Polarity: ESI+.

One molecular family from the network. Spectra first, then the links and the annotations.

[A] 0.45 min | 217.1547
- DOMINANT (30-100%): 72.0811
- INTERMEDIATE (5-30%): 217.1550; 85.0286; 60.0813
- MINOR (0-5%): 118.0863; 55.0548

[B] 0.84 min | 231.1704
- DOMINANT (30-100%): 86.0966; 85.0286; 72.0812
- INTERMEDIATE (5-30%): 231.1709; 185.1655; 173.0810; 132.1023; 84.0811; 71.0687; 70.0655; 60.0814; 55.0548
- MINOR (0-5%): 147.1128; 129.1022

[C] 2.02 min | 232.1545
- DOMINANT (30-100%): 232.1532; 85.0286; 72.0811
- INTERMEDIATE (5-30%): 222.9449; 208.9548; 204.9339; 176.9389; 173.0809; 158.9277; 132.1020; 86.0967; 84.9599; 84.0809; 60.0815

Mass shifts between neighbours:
A to B: +14.0156, +CH2
B to C: +0.9841, +O -HN

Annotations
B: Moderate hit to ValylIsoleucine, N(C(=O)C(N)C(C)C)C(C(=O)O)C(C)CC; C11H22N2O3 as [M+H]+. The formula is firmer than the structure.
A: Ion C10H21N2O3+, likely [M+H]+ of C10H20N2O3; structure open. Likely class: Carboxylic acids and derivatives.
C: Assigned ions: 86.0967 C5H12N+, 85.0286 C4H5O2+, 72.0811 C4H10N+. Fragments are those of a acylcarnitine. Mass fits CAR 4:0, C11H21NO4, as [M+H]+.
